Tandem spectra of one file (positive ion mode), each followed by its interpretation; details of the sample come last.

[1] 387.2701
Very strong (>50%): 205.1313
Medium (4-15%): 178.1194 [C9H17NNaO+]; 179.1207; 206.1350
Annotation: Composition C20H36N4NaO2+; not identified further. tR 219 s.

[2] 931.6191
Very strong (>50%): 412.2841 [C26H38NO3+]; 466.3162; 931.6222 [precursor]
Strong (15-50%): 337.2520; 338.2560 [C16H36NO6+]; 413.2861; 430.2942 [C26H40NO4+]; 431.2974; 467.3165
Medium (4-15%): 158.0798 [C7H12NO3+]; 213.1661 [C16H21+]; 227.1400 [C11H19N2O3+]; 227.1763 [C12H23N2O2+]; 237.1589 [C13H21N2O2+]; 252.1560; 319.2399; 320.2498; 414.2910; 448.3031; 449.3062; 468.3159; 488.2977
Annotation: Composition C52H87N2O12+; not identified further. Class: Steroids and steroid derivatives. tR 247 s.

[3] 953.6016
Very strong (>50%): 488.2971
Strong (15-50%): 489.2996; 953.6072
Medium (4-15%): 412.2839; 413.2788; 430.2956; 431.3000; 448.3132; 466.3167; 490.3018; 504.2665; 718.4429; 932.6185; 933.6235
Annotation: Composition C52H86N2NaO12+; not identified further. tR 252 s.

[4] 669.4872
Very strong (>50%): 345.2387; 669.4901 [precursor]
Strong (15-50%): 346.2422
Medium (4-15%): 141.0705 [C11H9+]; 236.1512; 261.1920; 262.7049; 271.2151; 323.1808; 345.2920; 347.1701; 347.2217; 369.3021 [C22H41O4+]; 442.7700; 456.3904; 474.3809; 505.2975; 508.4049; 523.3701; 602.5796; 667.3559; 667.4182; 667.4712
Annotation: Ion C36H70NaO9+, likely [M+Na]+ of C36H70O9; structure open. This ion alone may not settle the call. tR 560 s.

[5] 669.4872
Very strong (>50%): 345.2389; 669.4876 [precursor]
Strong (15-50%): 346.2424
Medium (4-15%): 92.0606; 236.1415; 347.2361; 474.3837; 507.4348 [C30H60NaO4+]; 508.4522; 527.7604; 666.4614; 667.3736; 667.4701
Weak (<4%): 654.4903
Annotation: Ion C36H70NaO9+, likely [M+Na]+ of C36H70O9; structure open. This ion alone may not settle the call. tR 562 s.

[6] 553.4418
Very strong (>50%): 181.0496 [C9H9O4+]; 199.0594 [C9H11O5+]
Strong (15-50%): 109.0650 [C7H9O+]; 153.0547 [C8H9O3+]; 311.1875 [C17H27O5+]
Medium (4-15%): 110.0667; 135.0451 [C8H7O2+]; 137.0609 [C8H9O2+]; 154.0572; 182.0551; 200.0620; 312.1918; 423.3073 [C25H43O5+]; 550.6311; 551.3641; 551.4936; 553.4466 [precursor]
Annotation: Ion C33H61O6+, likely [M+H]+ of C33H60O6; structure open. tR 796 s.
Possible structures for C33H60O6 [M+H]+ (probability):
tris(2-ethylhexyl) cyclohexane-1,2,4-tricarboxylate, CCCCC(CC)COC(=O)C1CCC(C(=O)OCC(CC)CCCC)C(C(=O)OCC(CC)CCCC)C1 (18%)
tris(2-ethylhexyl) cyclohexane-1,2,3-tricarboxylate, CCCCC(CC)COC(=O)C1CCCC(C(=O)OCC(CC)CCCC)C1C(=O)OCC(CC)CCCC (13%)
trioctyl cyclohexane-1,3,5-tricarboxylate, CCCCCCCCOC(=O)C1CC(C(=O)OCCCCCCCC)CC(C(=O)OCCCCCCCC)C1 (6%)
tris(2-ethylhexyl) cyclohexane-1,3,5-tricarboxylate, CCCCC(CC)COC(=O)C1CC(C(=O)OCC(CC)CCCC)CC(C(=O)OCC(CC)CCCC)C1 (4%)
tris(6-methylheptyl) cyclohexane-1,3,5-tricarboxylate, CC(C)CCCCCOC(=O)C1CC(C(=O)OCCCCCC(C)C)CC(C(=O)OCCCCCC(C)C)C1 (3%)
not listed (56%)

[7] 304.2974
Very strong (>50%): 304.3001 [precursor]
Medium (4-15%): 212.2355 [C14H30N+ (loss of C7H8)]
Weak (<4%): 213.2407
Annotation: [M]+ of C21H38N: Benzododecinium, CCCCCCCCCCCC[N+](C)(C)Cc1ccccc1, or an isomer much like it. Class: Benzene and substituted derivatives. tR 829 s.
Possible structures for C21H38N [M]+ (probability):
Benzododecinium, CCCCCCCCCCCC[N+](C)(C)Cc1ccccc1 (47%)
not listed (53%)

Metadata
Source: Cyanobacteria
Instrument: maXis
Preparation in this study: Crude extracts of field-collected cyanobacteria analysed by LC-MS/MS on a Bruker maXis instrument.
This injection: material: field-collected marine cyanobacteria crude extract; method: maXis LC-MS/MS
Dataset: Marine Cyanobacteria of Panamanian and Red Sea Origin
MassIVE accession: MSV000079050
